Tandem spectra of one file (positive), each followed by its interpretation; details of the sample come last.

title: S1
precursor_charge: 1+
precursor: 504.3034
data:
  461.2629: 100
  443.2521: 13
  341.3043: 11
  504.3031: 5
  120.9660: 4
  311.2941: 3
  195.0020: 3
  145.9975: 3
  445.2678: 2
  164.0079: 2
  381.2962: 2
[M+Na]+ of LPE 18:0, C23H48NO7P; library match, given at the level the spectrum supports. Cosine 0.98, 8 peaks. RT 22.6 min.
Peak assignments: 145.9975 C2H6NNaO3P+; 164.0079 C2H8NNaO4P+; 195.0020 C3H9NaO6P+; 341.3043 C21H41O3+ (C2H7NNaO4P lost); 381.2962 C21H42NaO4+ (C2H6NO3P lost); 443.2521 C21H41NaO6P+ (C2H7NO lost); 461.2629 C21H43NaO7P+ (C2H5N lost); 504.3031 C23H48NNaO7P+ (precursor)

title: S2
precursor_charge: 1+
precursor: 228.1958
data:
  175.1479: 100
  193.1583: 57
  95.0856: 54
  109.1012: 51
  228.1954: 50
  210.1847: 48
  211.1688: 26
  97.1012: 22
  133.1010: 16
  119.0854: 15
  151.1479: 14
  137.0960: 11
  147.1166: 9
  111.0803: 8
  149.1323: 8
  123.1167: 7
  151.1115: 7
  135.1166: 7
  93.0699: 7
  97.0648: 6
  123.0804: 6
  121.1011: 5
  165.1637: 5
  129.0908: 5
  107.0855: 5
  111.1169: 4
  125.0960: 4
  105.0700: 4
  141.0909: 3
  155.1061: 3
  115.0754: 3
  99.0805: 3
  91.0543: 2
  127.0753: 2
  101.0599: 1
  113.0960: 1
The ion is C13H26NO2+. Likely class: Fatty Acyls. Confidence 1.00. RT 24.4 min.
Peak assignments: 93.0699 C7H9+ (C6H17NO2 lost); 95.0856 C7H11+ (C6H15NO2 lost); 97.0648 C6H9O+ (C7H17NO lost); 97.1012 C7H13+ (C6H13NO2 lost); 107.0855 C8H11+ (C5H15NO2 lost); 109.1012 C8H13+ (C5H13NO2 lost); 111.0803 C7H11O+ (C6H15NO lost); 111.1169 C8H15+ (C5H11NO2 lost); 119.0854 C9H11+ (C4H15NO2 lost); 121.1011 C9H13+ (C4H13NO2 lost); 123.0804 C8H11O+ (C5H15NO lost); 123.1167 C9H15+ (C4H11NO2 lost); 129.0908 C7H13O2+ (C6H13N lost); 133.1010 C10H13+ (C3H13NO2 lost); 135.1166 C10H15+ (C3H11NO2 lost); 147.1166 C11H15+ (C2H11NO2 lost); 149.1323 C11H17+ (C2H9NO2 lost); 151.1115 C10H15O+ (C3H11NO lost); 151.1479 C11H19+ (C2H7NO2 lost); 165.1637 C12H21+ (CH5NO2 lost); 175.1479 C13H19+ (2 H2O + NH3 lost); 193.1583 C13H21O+ (H2O + NH3 lost); 210.1847 C13H24NO+ (H2O lost); 211.1688 C13H23O2+ (NH3 lost); 228.1954 C13H26NO2+ (precursor)

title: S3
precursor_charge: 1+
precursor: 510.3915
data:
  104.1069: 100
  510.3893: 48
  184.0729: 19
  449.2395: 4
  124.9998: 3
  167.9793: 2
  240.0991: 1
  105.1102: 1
LPC O-18:0, C26H56NO6P, [M+H]+ (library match). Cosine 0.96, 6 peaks. RT 24.6 min.
Peak assignments: 104.1069 C5H14NO+; 124.9998 C2H6O4P+; 184.0729 C5H15NO4P+; 240.0991 C8H19NO5P+; 510.3893 C26H57NO6P+ (precursor)

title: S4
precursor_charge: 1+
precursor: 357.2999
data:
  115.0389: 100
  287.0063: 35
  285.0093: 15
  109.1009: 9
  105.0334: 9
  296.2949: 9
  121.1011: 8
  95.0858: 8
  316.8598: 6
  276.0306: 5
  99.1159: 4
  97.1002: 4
Likely formula C21H40O4 ([M+H]+, ion C21H41O4+). Likely class: Fatty Acyls. Confidence 0.94. RT 25.3 min.
Peak assignments: 95.0858 C7H11+; 99.1159 C7H15+; 105.0334 C7H5O+; 109.1009 C8H13+; 115.0389 C5H7O3+; 121.1011 C9H13+

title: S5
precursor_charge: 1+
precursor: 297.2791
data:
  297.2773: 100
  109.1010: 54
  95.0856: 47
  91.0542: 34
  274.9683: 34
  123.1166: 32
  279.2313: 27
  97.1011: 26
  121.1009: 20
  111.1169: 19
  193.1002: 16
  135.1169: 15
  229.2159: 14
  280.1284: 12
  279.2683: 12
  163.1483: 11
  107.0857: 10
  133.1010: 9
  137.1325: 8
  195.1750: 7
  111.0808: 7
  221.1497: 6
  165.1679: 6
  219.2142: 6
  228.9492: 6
Likely formula C19H36O2 ([M+H]+, ion C19H37O2+). Confidence 0.87. RT 25.7 min.
Peak assignments: 91.0542 C7H7+; 95.0856 C7H11+; 97.1011 C7H13+; 107.0857 C8H11+ (C11H26O2 lost); 109.1010 C8H13+ (C11H24O2 lost); 111.0808 C7H11O+ (C12H26O lost); 111.1169 C8H15+ (C11H22O2 lost); 121.1009 C9H13+ (C10H24O2 lost); 123.1166 C9H15+ (C10H22O2 lost); 133.1010 C10H13+ (C9H24O2 lost); 135.1169 C10H15+ (C9H22O2 lost); 137.1325 C10H17+ (C9H20O2 lost); 163.1483 C12H19+ (C7H18O2 lost); 195.1750 C13H23O+ (C6H14O lost); 229.2159 C14H29O2+ (C5H8 lost); 279.2683 C19H35O+ (H2O lost); 297.2773 C19H37O2+ (precursor)

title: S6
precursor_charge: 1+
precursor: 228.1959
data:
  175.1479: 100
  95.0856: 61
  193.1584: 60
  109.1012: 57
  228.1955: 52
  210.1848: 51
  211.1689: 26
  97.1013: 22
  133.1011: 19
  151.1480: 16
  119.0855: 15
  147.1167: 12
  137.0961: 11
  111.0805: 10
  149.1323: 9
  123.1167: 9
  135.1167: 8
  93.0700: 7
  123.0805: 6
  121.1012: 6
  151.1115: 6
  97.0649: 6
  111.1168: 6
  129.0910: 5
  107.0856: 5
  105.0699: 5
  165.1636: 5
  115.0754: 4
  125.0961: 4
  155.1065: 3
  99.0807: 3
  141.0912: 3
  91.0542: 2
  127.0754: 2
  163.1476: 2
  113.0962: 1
The ion is C13H26NO2+. Likely class: Fatty Acyls. Confidence 1.00. RT 25.7 min.
Peak assignments: 93.0700 C7H9+ (C6H17NO2 lost); 95.0856 C7H11+ (C6H15NO2 lost); 97.0649 C6H9O+ (C7H17NO lost); 97.1013 C7H13+ (C6H13NO2 lost); 105.0699 C8H9+ (C5H17NO2 lost); 107.0856 C8H11+ (C5H15NO2 lost); 109.1012 C8H13+ (C5H13NO2 lost); 111.0805 C7H11O+ (C6H15NO lost); 111.1168 C8H15+ (C5H11NO2 lost); 119.0855 C9H11+ (C4H15NO2 lost); 121.1012 C9H13+ (C4H13NO2 lost); 123.0805 C8H11O+ (C5H15NO lost); 123.1167 C9H15+ (C4H11NO2 lost); 129.0910 C7H13O2+ (C6H13N lost); 133.1011 C10H13+ (C3H13NO2 lost); 135.1167 C10H15+ (C3H11NO2 lost); 147.1167 C11H15+ (C2H11NO2 lost); 149.1323 C11H17+ (C2H9NO2 lost); 151.1115 C10H15O+ (C3H11NO lost); 151.1480 C11H19+ (C2H7NO2 lost); 165.1636 C12H21+ (CH5NO2 lost); 175.1479 C13H19+ (2 H2O + NH3 lost); 193.1584 C13H21O+ (H2O + NH3 lost); 210.1848 C13H24NO+ (H2O lost); 211.1689 C13H23O2+ (NH3 lost); 228.1955 C13H26NO2+ (precursor)

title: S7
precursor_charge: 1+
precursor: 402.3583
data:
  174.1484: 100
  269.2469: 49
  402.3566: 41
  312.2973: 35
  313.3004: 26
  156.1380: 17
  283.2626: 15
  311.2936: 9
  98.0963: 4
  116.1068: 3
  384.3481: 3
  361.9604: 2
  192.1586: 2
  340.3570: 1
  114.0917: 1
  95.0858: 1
Likely formula C23H47NO4 ([M+H]+, ion C23H48NO4+). Confidence 0.94. RT 26.2 min.
Peak assignments: 156.1380 C9H18NO+; 174.1484 C9H20NO2+; 269.2469 C17H33O2+ (C6H15NO2 lost); 283.2626 C18H35O2+ (C5H13NO2 lost); 311.2936 C20H39O2+ (C3H9NO2 lost); 402.3566 C23H48NO4+ (precursor)

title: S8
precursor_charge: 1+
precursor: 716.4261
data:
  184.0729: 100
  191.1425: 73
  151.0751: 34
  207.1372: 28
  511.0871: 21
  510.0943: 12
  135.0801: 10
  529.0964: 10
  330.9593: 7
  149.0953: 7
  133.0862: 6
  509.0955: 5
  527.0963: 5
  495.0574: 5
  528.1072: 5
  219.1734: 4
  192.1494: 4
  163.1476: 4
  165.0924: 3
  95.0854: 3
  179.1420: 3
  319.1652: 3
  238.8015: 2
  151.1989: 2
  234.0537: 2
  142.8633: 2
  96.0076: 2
[M+H]+ of PC 32:9, C40H62NO8P (rule-based lipid annotation). RT 26.2 min.
Peak assignments: 135.0801 C9H11O+; 149.0953 C10H13O+; 151.0751 C9H11O2+; 184.0729 C5H15NO4P+; 191.1425 C13H19O+; 207.1372 C13H19O2+; 219.1734 C15H23O+

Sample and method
Source: Homo sapiens
Acquired on: LTQ Orbitrap Velos
Run details: treatment: mock infection; time: 12 h; strain: Calu-3; method: lipidomics LC-MS/MS, positive mode, C18 column, LTQ Orbitrap Velos; material: cultured lung cells, lipid extract; extract: MPLEx chloroform/methanol, organic phase (lipids)
Title: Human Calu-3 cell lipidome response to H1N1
